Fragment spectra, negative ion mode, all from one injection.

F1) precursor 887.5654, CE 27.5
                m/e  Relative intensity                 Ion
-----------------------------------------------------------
             91.976               100.0
            215.954                 7.4
            241.013                30.4         C6H10O8P-
            283.264                38.6         C18H35O2-
            297.039                14.0         C9H14O9P-
            305.249                56.5         C20H33O2-
            419.258                24.1
            508.484                 9.0
            508.575                11.5
            508.652                13.5
            581.313                11.0       C27H50O11P-
            887.569                40.0 C47H84O13P- precursor
Call: Fragments are those of a phosphatidylinositol. Mass fits PI 18:0_20:3, C47H85O13P, as [M-H]-. Observed at 667 s.

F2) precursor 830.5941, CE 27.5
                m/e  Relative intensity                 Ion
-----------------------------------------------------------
            168.044                 3.5
            279.233               100.0         C18H31O2-
            283.264                33.7         C18H35O2-
            508.339                 3.4
            770.571                 5.0       C43H81NO8P-
Call: Level 3: PC 18:0_18:2 | C44H84NO8P | [M+HCOO]-. Observed at 710 s.

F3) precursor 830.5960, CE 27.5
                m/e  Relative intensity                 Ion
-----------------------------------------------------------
             91.978                 3.3
            279.233               100.0         C18H31O2-
            283.264                34.4         C18H35O2-
            770.572                 4.9       C43H81NO8P-
Call: Lipid: PC 18:0_18:2 (C44H84NO8P, [M+HCOO]-). Observed at 732 s.

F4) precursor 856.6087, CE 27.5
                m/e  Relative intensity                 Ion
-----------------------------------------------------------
             91.977                16.2
            283.264                37.2         C18H35O2-
            305.212                 3.4
            305.249               100.0         C20H33O2-
            508.340                 7.8       C25H51NO7P-
            796.583                 5.1
Call: Head-group and chain ions give phosphatidylcholine: PC 18:0_20:3, C46H86NO8P, [M+HCOO]-. Observed at 748 s.

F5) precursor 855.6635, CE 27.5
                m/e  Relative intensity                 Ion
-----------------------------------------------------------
             63.068                10.6
             91.975               100.0
            123.047                11.6
            168.044                39.6        C4H11NO4P-
            367.261                12.1
            398.254                13.1
            434.730                15.0
            608.454                16.2
            730.565                15.9
            770.272                14.4
            795.640                70.5      C46H88N2O6P-
Call: Lipid: SM 42:3;O2 (C47H91N2O6P, [M+HCOO]-). Observed at 832 s.

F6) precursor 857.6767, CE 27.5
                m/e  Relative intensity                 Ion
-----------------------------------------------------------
             78.959                 9.6              O3P-
             91.976                23.6
            168.044                38.3        C4H11NO4P-
            202.144                 5.3
            289.739                 5.0
            572.682                 6.6
            797.517                 9.5
            797.655               100.0      C46H90N2O6P-
Call: [M+HCOO]- of SM 42:2;O2, C47H93N2O6P (rule-based lipid annotation). Observed at 959 s.

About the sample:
Source: Mus musculus
Mass spectrometer: Thermo Q Exactive Orbitrap
Medium: control diet
Material: blood plasma
Treatment: dimethyl fumarate
Sample metadata: chromatography: Reversed phase; Thermo Acclaim C30 (150 x 2.1mm,3um); sample source: Plasma; diet: ctrl
Dataset: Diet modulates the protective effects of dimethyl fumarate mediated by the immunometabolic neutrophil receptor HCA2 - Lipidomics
